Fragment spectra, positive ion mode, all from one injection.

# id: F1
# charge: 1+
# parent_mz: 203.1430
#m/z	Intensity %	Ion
95.0856	49	C7H11+ (C7H8O lost)
105.0696	36	C8H9+ (C6H10O lost)
107.0855	26	C8H11+ (C6H8O lost)
111.9683	28
119.0855	29	C9H11+ (C5H8O lost)
121.1017	40
129.9795	26
133.1011	35	C10H13+ (C4H6O lost)
147.1169	38	C11H15+ (C3H4O lost)
203.1435	100	C14H19O+ (precursor)
Result: The ion is C14H19O+. Estimated probability 0.98. Eluted at 8.3 min.

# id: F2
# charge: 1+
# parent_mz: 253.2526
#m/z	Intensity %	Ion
57.0704	98	C4H9+ (C13H24O lost)
67.0546	31	C5H7+ (C12H26O lost)
71.0858	100	C5H11+ (C12H22O lost)
81.0701	74	C6H9+ (C11H24O lost)
95.0856	38	C7H11+ (C10H22O lost)
97.1013	18	C7H13+ (C10H20O lost)
109.1013	35	C8H13+ (C9H20O lost)
123.1168	41	C9H15+ (C8H18O lost)
141.1274	74	C9H17O+ (C8H16 lost)
253.2526	36	C17H33O+ (precursor)
Result: The ion is C17H33O+. Class: Fatty Acyls. Estimated probability 1.00. Eluted at 8.2 min.

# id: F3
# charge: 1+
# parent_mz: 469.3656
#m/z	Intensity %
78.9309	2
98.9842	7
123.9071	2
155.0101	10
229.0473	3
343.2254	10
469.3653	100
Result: No confident match or formula. Eluted at 7.7 min.

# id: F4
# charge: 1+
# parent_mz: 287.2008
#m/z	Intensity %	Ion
95.0855	23	C7H11+ (C12H16O2 lost)
145.1014	25	C11H13+ (C8H14O2 lost)
201.1628	36
211.1485	18	C16H19+ (C3H8O2 lost)
227.1806	15
229.1576	31
241.1954	36	C18H25+ (CH2O2 lost)
251.1796	38	C19H23+ (2 H2O lost)
269.1902	90	C19H25O+ (H2O lost)
287.2009	100	C19H27O2+ (precursor)
Result: The ion is C19H27O2+. Estimated probability 1.00. Eluted at 7.9 min.

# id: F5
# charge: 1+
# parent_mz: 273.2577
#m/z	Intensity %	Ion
81.0701	23	C6H9+ (C14H24 lost)
95.0855	38	C7H11+ (C13H22 lost)
109.1013	31	C8H13+ (C12H20 lost)
121.1013	25
123.1167	24	C9H15+ (C11H18 lost)
135.1167	27	C10H15+ (C10H18 lost)
149.1327	34	C11H17+ (C9H16 lost)
163.1484	22	C12H19+ (C8H14 lost)
217.1958	21	C16H25+ (C4H8 lost)
273.2576	100	C20H33+ (precursor)
Result: The ion is C20H33+. Estimated probability 1.00. Eluted at 8.1 min.

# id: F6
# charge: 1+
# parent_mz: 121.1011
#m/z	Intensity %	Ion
55.0547	5	C4H7+ (C5H6 lost)
62.9295	3
67.0546	22	C5H7+ (C4H6 lost)
79.0544	62	C6H7+ (C3H6 lost)
91.0543	10	C7H7+ (C2H6 lost)
93.0700	100	C7H9+ (C2H4 lost)
95.0493	5
105.0699	14	C8H9+ (CH4 lost)
119.0854	4
121.1012	82
Result: The ion is C9H13+. Estimated probability 1.00. Eluted at 8.0 min.

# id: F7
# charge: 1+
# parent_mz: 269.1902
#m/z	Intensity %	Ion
95.0855	6	C7H11+ (C12H14O lost)
157.1014	7	C12H13+ (C7H12O lost)
159.1173	6	C12H15+ (C7H10O lost)
195.1171	5	C15H15+ (C4H10O lost)
199.1479	6	C15H19+ (C4H6O lost)
209.1322	6	C16H17+ (C3H8O lost)
211.1486	25	C16H19+ (C3H6O lost)
241.1956	6	C18H25+ (CO lost)
251.1798	24	C19H23+ (H2O lost)
269.1901	100	C19H25O+ (precursor)
Result: The ion is C19H25O+. Estimated probability 1.00. Eluted at 7.9 min.

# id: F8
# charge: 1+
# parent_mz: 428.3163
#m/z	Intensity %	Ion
69.0703	12	C5H9+
81.0700	6	C6H9+
85.0285	7	C4H5O2+
95.0856	9	C7H11+
120.0808	100	C8H10N+
123.1170	6	C9H15+
148.0756	6	C9H10NO+
161.1334	7	C12H17+
166.0860	94	C9H12NO2+
428.3197	11	C27H42NO3+ (precursor)
Result: Ion C27H42NO3+, likely [M+H]+ of C27H41NO3; structure open. Class: Carboxylic acids and derivatives. Estimated probability 0.95. Eluted at 7.9 min.

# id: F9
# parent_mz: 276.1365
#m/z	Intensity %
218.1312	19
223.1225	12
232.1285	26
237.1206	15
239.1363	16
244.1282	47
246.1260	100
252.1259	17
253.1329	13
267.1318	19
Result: Unassigned. Eluted at 7.7 min.

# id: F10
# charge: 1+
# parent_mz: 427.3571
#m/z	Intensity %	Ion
69.0702	24	C5H9+
83.0857	12	C6H11+
149.0962	8	C10H13O+
163.1117	6	C11H15O+
165.0910	100	C10H13O2+
177.0911	7	C11H13O2+
191.1066	8	C12H15O2+
203.1064	6	C13H15O2+
205.1224	12	C13H17O2+
427.3592	7	C29H47O2+ (precursor)
Result: The ion is C29H47O2+. Class: Prenol lipids. Estimated probability 0.99. Eluted at 8.1 min.

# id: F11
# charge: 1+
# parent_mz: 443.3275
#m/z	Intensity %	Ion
69.0703	5
95.0856	4	C7H11+
109.1010	3	C8H13+
130.0653	5	C9H8N+
144.0808	3	C10H10N+
146.0600	14	C9H8NO+
159.0917	42	C10H11N2+
188.0707	100	C11H10NO2+
205.0974	32	C11H13N2O2+
397.3195	5
Result: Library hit: C16:0 N-Acyl Tryptophan; C27H42N2O3; [M+H]+; C(CCCCCCCCCC)CCCCC(=O)NC(Cc1c[nH]c2ccccc12)C(=O)O. Chain isomers are possible. Belongs to Carboxylic acids and derivatives. Eluted at 7.9 min.

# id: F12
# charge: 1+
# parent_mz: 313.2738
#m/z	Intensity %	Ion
57.0704	91	C4H9+
69.0702	52	C5H9+
71.0859	100	C5H11+
81.0701	83	C6H9+
83.0857	62	C6H11+
95.0856	56	C7H11+
97.1013	60	C7H13+
109.1012	45	C8H13+
123.1169	42	C9H15+ (C10H22O3 lost)
141.1273	75	C9H17O+ (C10H20O2 lost)
Result: The ion is C19H37O3+. Class: Fatty Acyls. Estimated probability 1.00. Eluted at 8.2 min.

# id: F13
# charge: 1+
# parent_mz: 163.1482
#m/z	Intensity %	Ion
69.0702	9	C5H9+ (C7H10 lost)
79.0544	19	C6H7+ (C6H12 lost)
81.0700	38	C6H9+ (C6H10 lost)
93.0700	41	C7H9+ (C5H10 lost)
95.0855	32	C7H11+ (C5H8 lost)
107.0855	63	C8H11+ (C4H8 lost)
113.9638	14
121.1012	49
135.1165	10	C10H15+ (C2H4 lost)
163.1481	100	C12H19+ (precursor)
Result: The ion is C12H19+. Estimated probability 0.99. Eluted at 8.0 min.

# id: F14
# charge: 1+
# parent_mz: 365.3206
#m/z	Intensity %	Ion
81.0699	14	C6H9+
95.0855	24	C7H11+
109.1012	20	C8H13+
147.1168	15	C11H15+
149.1326	13	C11H17+
159.1167	21	C12H15+
173.1330	13	C13H17+ (C14H24 lost)
213.1639	13	C16H21+ (C11H20 lost)
255.2113	19	C19H27+ (C8H14 lost)
365.3195	100	C27H41+ (precursor)
Result: The ion is C27H41+. Class: Steroids and steroid derivatives. Estimated probability 0.99. Eluted at 7.7 min.

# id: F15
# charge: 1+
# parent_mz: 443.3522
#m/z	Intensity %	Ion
69.0702	18	C5H9+
81.0701	13	C6H9+
83.0857	9	C6H11+
93.0698	11	C7H9+
95.0855	17	C7H11+
97.1013	12	C7H13+
109.1010	15	C8H13+
275.1635	14	C17H23O3+ (C12H24 lost)
317.2468	23	C21H33O2+ (C8H14O lost)
443.3524	100	C29H47O3+ (precursor)
Result: The ion is C29H47O3+. Estimated probability 0.99. Eluted at 7.8 min.

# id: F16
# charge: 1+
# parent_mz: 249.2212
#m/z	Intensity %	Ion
67.0546	50	C5H7+ (C12H22O lost)
81.0700	54	C6H9+ (C11H20O lost)
93.0699	32	C7H9+ (C10H20O lost)
95.0856	62	C7H11+ (C10H18O lost)
109.1012	35	C8H13+ (C9H16O lost)
121.1012	55
135.1168	100	C10H15+ (C7H14O lost)
149.1326	50	C11H17+ (C6H12O lost)
231.2107	38	C17H27+ (H2O lost)
249.2213	81	C17H29O+ (precursor)
Result: The ion is C17H29O+. Estimated probability 1.00. Eluted at 8.3 min.

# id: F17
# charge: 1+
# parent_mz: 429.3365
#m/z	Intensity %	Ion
57.0704	21	C4H9+
69.0702	100	C5H9+
81.0701	12	C6H9+
83.0857	30	C6H11+
95.0854	13	C7H11+
109.1013	10	C8H13+
149.1325	11	C11H17+
191.1070	11
197.0807	11
241.1966	12
Result: Formula C28H44O3, ion [M+H]+. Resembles Ergosterol peroxide (CC(C)C(C)C=CC(C)C1CCC2C1(C)CCC1C23C=CC2(CC(O)CCC12C)OO3) but not peak for peak; possibly an isomer. Belongs to Steroids and steroid derivatives. Eluted at 8.0 min.

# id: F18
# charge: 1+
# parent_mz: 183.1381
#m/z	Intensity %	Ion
55.0548	12	C4H7+ (C7H12O2 lost)
57.0704	17	C4H9+ (C7H10O2 lost)
68.9974	10	C3HO2+ (C8H18 lost)
71.0131	61	C3H3O2+ (C8H16 lost)
81.0701	16	C6H9+ (C5H10O2 lost)
95.0856	12	C7H11+ (C4H8O2 lost)
99.0440	12	C5H7O2+ (C6H12 lost)
113.0599	23	C6H9O2+ (C5H10 lost)
118.9676	17
183.1380	100	C11H19O2+ (precursor)
Result: Ion C11H19O2+, likely [M+H]+ of C11H18O2; structure open. Estimated probability 0.93. Eluted at 7.9 min.
Ranked candidates for C11H18O2 [M+H]+: 2-hexyl-2,3-dihydropyran-4-one, CCCCCCC1CC(=O)C=CO1, p=18%; 4-hexyl-3-hydroxycyclopent-2-en-1-one, CCCCCCC1CC(=O)C=C1O, p=4%; 3-methyl-2-pentyl-2,3-dihydropyran-4-one, CCCCCC1OC=CC(=O)C1C, p=4%; 2-methyl-2-pentyl-3H-pyran-4-one, CCCCCC1(C)CC(=O)C=CO1, p=4%; other, p=70%

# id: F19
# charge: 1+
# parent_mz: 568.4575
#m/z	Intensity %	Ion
62.0605	7	C2H8NO+
81.0700	18	C6H9+
84.0808	8	C5H10N+
95.0855	5	C7H11+
102.0913	38	C5H12NO+
123.1167	42	C9H15+
311.2942	67	C20H39O2+
368.3521	100	C23H46NO2+
394.3653	4
568.4570	31	C33H62NO6+ (precursor)
Result: The ion is C33H62NO6+. Class: Fatty Acyls. Estimated probability 0.99. Eluted at 8.1 min.

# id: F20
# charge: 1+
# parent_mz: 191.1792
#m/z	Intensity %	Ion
79.0543	28	C6H7+ (C8H16 lost)
81.0701	30	C6H9+ (C8H14 lost)
93.0699	54	C7H9+ (C7H14 lost)
95.0855	37	C7H11+ (C7H12 lost)
107.0855	44	C8H11+ (C6H12 lost)
109.1012	37	C8H13+ (C6H10 lost)
121.1012	81
135.1168	82	C10H15+ (C4H8 lost)
149.1325	28	C11H17+ (C3H6 lost)
191.1793	100	C14H23+ (precursor)
Result: The ion is C14H23+. Estimated probability 1.00. Eluted at 8.0 min.

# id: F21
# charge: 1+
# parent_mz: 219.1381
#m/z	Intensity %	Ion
67.0546	76	C5H7+ (C9H12O2 lost)
81.0700	22	C6H9+ (C8H10O2 lost)
95.0127	35	C5H3O2+ (C9H16 lost)
107.0856	24	C8H11+ (C6H8O2 lost)
109.1012	100	C8H13+ (C6H6O2 lost)
123.0441	31	C7H7O2+ (C7H12 lost)
131.0855	28	C10H11+ (C4H8O2 lost)
133.1011	31	C10H13+ (C4H6O2 lost)
173.1325	51	C13H17+ (CH2O2 lost)
219.1378	29	C14H19O2+ (precursor)
Result: The ion is C14H19O2+. Estimated probability 0.99. Eluted at 7.7 min.

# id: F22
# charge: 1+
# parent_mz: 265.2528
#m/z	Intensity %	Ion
69.0702	66	C5H9+ (C13H24O lost)
81.0701	60	C6H9+ (C12H24O lost)
83.0857	58	C6H11+ (C12H22O lost)
95.0856	67	C7H11+ (C11H22O lost)
97.1013	50	C7H13+ (C11H20O lost)
109.1012	41	C8H13+ (C10H20O lost)
121.1012	50
135.1168	52	C10H15+ (C8H18O lost)
247.2422	62	C18H31+ (H2O lost)
265.2527	100	C18H33O+ (precursor)
Result: The ion is C18H33O+. Class: Fatty Acyls. Estimated probability 1.00. Eluted at 8.0 min.

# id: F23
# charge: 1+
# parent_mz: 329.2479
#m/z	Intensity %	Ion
81.0701	13	C6H9+
93.0700	13	C7H9+
95.0856	13	C7H11+
107.0856	12	C8H11+
121.1012	11
131.0856	13	C10H11+ (C12H22O2 lost)
147.1172	11	C11H15+ (C11H18O2 lost)
161.1328	13	C12H17+ (C10H16O2 lost)
173.1325	13	C13H17+ (C9H16O2 lost)
329.2477	100	C22H33O2+ (precursor)
Result: The ion is C22H33O2+. Estimated probability 1.00. Eluted at 7.8 min.

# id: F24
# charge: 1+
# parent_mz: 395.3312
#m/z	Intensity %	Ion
57.0704	20	C4H9+
69.0702	100	C5H9+
83.0856	33	C6H11+
125.1327	11	C9H17+
211.1488	11	C16H19+ (C12H24O lost)
251.1792	15	C19H23+ (C9H20O lost)
293.2265	12	C22H29+ (C6H14O lost)
311.2374	16	C22H31O+ (C6H12 lost)
377.3210	19	C28H41+ (H2O lost)
395.3302	43	C28H43O+ (precursor)
Result: Ion C28H43O+, likely [M+H]+ of C28H42O; structure open. Class: Steroids and steroid derivatives. Estimated probability 0.76. Eluted at 7.6 min.
Ranked candidates: CC(C)C(C)C=CC(C)C1CC=C2C3=C(CCC21C)C1(C)CCC(O)CC1=CC3 as [M+H]+, p=21%; Cerevisterol, CC(C)C(C)C=CC(C)C1CCC2C3=CC(O)C4(O)CC(O)CCC4(C)C3CCC21C as [M+H-2H2O]+, p=14%; other, p=65%

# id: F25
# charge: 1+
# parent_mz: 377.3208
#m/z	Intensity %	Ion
57.0704	5	C4H9+
69.0702	20	C5H9+
83.0857	6	C6H11+
107.0854	5	C8H11+
149.1326	7	C11H17+
157.1012	51	C12H13+
159.1169	39	C12H15+
171.1169	11	C13H15+
253.1953	5	C19H25+ (C9H16 lost)
377.3202	100	C28H41+ (precursor)
Result: The ion is C28H41+. Estimated probability 0.99. Eluted at 7.6 min.
Ranked candidates for C28H44O2 [M+H-2H2O]+: CC1=C(C=CC2=CCCC3(C)C2CCC3C(C)C=CC(C)C(C)C)CC(O)CC1O, p=6%; CC(C)C(C)C=CC(C)C1CCC2C3=C(CCC21C)C1(C)CCC(O)CC1(O)C=C3 (in silico), p=5%; other, p=89%

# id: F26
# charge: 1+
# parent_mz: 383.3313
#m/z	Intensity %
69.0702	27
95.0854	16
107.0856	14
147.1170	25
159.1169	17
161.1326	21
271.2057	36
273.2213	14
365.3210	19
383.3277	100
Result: Unassigned. Eluted at 7.6 min.

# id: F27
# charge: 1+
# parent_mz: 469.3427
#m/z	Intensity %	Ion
130.0652	4	C9H8N+
132.0808	3
144.0808	3
146.0600	16	C9H8NO+
159.0917	36	C10H11N2+
188.0706	100	C11H10NO2+
205.0972	27	C11H13N2O2+
312.2978	4
369.3558	5
423.3362	4	C28H43N2O+ (CH2O2 lost)
Result: Ion C29H45N2O3+, likely [M+H]+ of C29H44N2O3; structure open. Class: Carboxylic acids and derivatives. Estimated probability 0.98. Eluted at 8.1 min.

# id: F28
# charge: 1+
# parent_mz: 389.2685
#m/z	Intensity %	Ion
69.0702	48	C5H9+
81.0701	15	C6H9+
95.0128	19	C5H3O2+
119.0856	51	C9H11+
123.0440	22	C7H7O2+
133.1012	40	C10H13+
151.0753	14	C9H11O2+
165.0911	23	C10H13O2+
175.1481	100	C13H19+
221.1537	74	C14H21O2+ (C10H16O2 lost)
Result: The ion is C24H37O4+. Estimated probability 0.97. Eluted at 8.2 min.

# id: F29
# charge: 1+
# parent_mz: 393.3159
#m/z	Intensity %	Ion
57.0704	18	C4H9+
69.0703	82	C5H9+
83.0859	30	C6H11+
109.1012	18	C8H13+
147.1168	19	C11H15+
159.1171	14	C12H15+
251.1799	15	C19H23+ (C9H18O lost)
267.1746	19	C19H23O+ (C9H18 lost)
375.3044	29	C28H39+ (H2O lost)
393.3150	100	C28H41O+ (precursor)
Result: The ion is C28H41O+. Estimated probability 0.97. Eluted at 7.8 min.

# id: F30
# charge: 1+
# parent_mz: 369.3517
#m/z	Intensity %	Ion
81.0700	41	C6H9+
95.0856	53	C7H11+
109.1010	37	C8H13+
121.1012	29
123.1169	28	C9H15+
135.1165	36	C10H15+
147.1170	24	C11H15+
149.1326	31	C11H17+
301.2116	53
369.3515	100	C27H45+ (precursor)
Result: The ion is C27H45+. Class: Steroids and steroid derivatives. Estimated probability 1.00. Eluted at 8.3 min.
Ranked candidates: Cholestan-3-One, CC(C)CCCC(C)C1CCC2C3CCC4CC(=O)CCC4(C)C3CCC12C as [M+H-H2O]+, p=18%; 5-beta-cholestan-3-beta,6-beta-diol, CC(C)CCCC(C)C1CCC2C3CC(O)C4CC(O)CCC4(C)C3CCC12C as [M+H-2H2O]+, p=7%; 5beta-cholestane-3alpha,7alpha-diol, CC(C)CCCC(C)C1CCC2C3C(O)CC4CC(O)CCC4(C)C3CCC12C as [M+H-2H2O]+, p=6%; 5alpha-Hydroxycholesterol, CC(C)CCCC(C)C1CCC2C3CCC4(O)CC(O)CCC4(C)C3CCC12C as [M+H-2H2O]+, p=6%; CC(C)CCCC(C)C1CCC2C3CCC4CC(O)CC(O)C4(C)C3CCC12C as [M+H-2H2O]+, p=5%; other, p=58%

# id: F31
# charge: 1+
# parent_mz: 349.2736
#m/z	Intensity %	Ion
69.0699	3	C5H9+
95.0855	4	C7H11+
107.0853	4	C8H11+
109.0647	6	C7H9O+
123.0805	29	C8H11O+
161.1320	3	C12H17+ (C10H20O3 lost)
179.1431	43	C12H19O+ (C10H18O2 lost)
293.2112	18	C18H29O3+ (C4H8 lost)
331.2629	7	C22H35O2+ (H2O lost)
349.2737	100	C22H37O3+ (precursor)
Result: The ion is C22H37O3+. Estimated probability 0.99. Eluted at 8.0 min.

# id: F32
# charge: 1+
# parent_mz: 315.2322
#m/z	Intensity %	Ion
57.0705	8	C4H9+
69.0703	33	C5H9+
81.0701	7	C6H9+
83.0858	9	C6H11+
93.0702	8	C7H9+
107.0860	8	C8H11+
121.1012	6
145.1014	5	C11H13+ (C10H18O2 lost)
149.1327	10	C11H17+ (C10H14O2 lost)
315.2322	100	C21H31O2+ (precursor)
Result: The ion is C21H31O2+. Estimated probability 1.00. Eluted at 7.8 min.

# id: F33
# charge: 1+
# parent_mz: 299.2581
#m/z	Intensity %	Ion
57.0704	84	C4H9+
67.0545	37	C5H7+
69.0702	50	C5H9+
71.0858	100	C5H11+
81.0700	91	C6H9+
83.0856	52	C6H11+
95.0855	42	C7H11+
97.1012	47	C7H13+
123.1169	40	C9H15+ (C9H20O3 lost)
141.1273	79	C9H17O+ (C9H18O2 lost)
Result: The ion is C18H35O3+. Class: Fatty Acyls. Estimated probability 1.00. Eluted at 8.2 min.

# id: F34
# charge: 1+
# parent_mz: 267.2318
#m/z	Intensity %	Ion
67.0546	32	C5H7+
81.0700	36	C6H9+ (C11H22O2 lost)
95.0856	43	C7H11+ (C10H20O2 lost)
109.1012	29	C8H13+ (C9H18O2 lost)
121.1012	51
135.1168	100	C10H15+ (C7H16O2 lost)
149.1325	56	C11H17+ (C6H14O2 lost)
231.2109	38	C17H27+ (2 H2O lost)
249.2214	65	C17H29O+ (H2O lost)
267.2318	55	C17H31O2+ (precursor)
Result: The ion is C17H31O2+. Estimated probability 1.00. Eluted at 8.3 min.

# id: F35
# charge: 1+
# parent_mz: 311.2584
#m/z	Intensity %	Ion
67.0546	41	C5H7+
69.0703	13	C5H9+
81.0701	70	C6H9+
95.0856	100	C7H11+
109.1013	59	C8H13+
113.0962	12	C7H13O+ (C12H22O2 lost)
121.1012	14
123.1168	19	C9H15+ (C10H20O3 lost)
135.1164	13	C10H15+ (C9H20O3 lost)
279.2321	46	C18H31O2+ (CH4O lost)
Result: The ion is C19H35O3+. Class: Fatty Acyls. Estimated probability 1.00. Eluted at 7.8 min.

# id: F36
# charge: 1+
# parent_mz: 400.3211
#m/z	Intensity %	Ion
81.0699	6	C6H9+
92.8900	4
93.0698	8	C7H9+
95.0854	7	C7H11+
109.1011	6	C8H13+
121.0648	100	C8H9O+
138.0912	33	C8H12NO+
264.2683	11	C18H34N+ (C8H8O2 lost)
282.1197	4
400.3250	12	C26H42NO2+ (precursor)
Result: Ion C26H42NO2+, likely [M+H]+ of C26H41NO2; structure open. Class: Phenols. Estimated probability 0.78. Eluted at 7.7 min.

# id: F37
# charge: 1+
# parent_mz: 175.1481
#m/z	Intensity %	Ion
67.0546	8	C5H7+ (C8H12 lost)
81.0700	12	C6H9+ (C7H10 lost)
91.0542	28	C7H7+ (C6H12 lost)
93.0700	9	C7H9+ (C6H10 lost)
95.0856	11	C7H11+ (C6H8 lost)
105.0699	30	C8H9+ (C5H10 lost)
119.0856	70	C9H11+ (C4H8 lost)
133.1011	55	C10H13+ (C3H6 lost)
147.1166	16	C11H15+ (C2H4 lost)
175.1481	100	C13H19+ (precursor)
Result: The ion is C13H19+. Estimated probability 1.00. Eluted at 8.3 min.

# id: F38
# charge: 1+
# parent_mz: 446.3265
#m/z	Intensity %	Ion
69.0703	3
81.0700	3
95.0856	2
119.0490	5	C8H7O+
123.0439	4	C7H7O2+
136.0757	100	C8H10NO+
147.0442	5	C9H7O2+
165.0547	63	C9H9O3+
182.0812	98	C9H12NO3+
446.3294	3	C27H44NO4+ (precursor)
Result: The ion is C27H44NO4+. Class: Carboxylic acids and derivatives. Estimated probability 1.00. Eluted at 7.6 min.

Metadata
Source given for the study: environmental samples
Instrument: Q Exactive
Study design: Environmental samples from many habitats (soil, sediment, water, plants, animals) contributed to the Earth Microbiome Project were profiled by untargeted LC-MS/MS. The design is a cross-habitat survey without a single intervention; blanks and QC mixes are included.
Preparation in this study: Extraction in 7:3 MeOH:water (bulk) or 9:1 ethanol:water (swabs), Oasis HLB SPE, Vanquish UHPLC Kinetex C18, Q Exactive positive-mode DDA.
Method: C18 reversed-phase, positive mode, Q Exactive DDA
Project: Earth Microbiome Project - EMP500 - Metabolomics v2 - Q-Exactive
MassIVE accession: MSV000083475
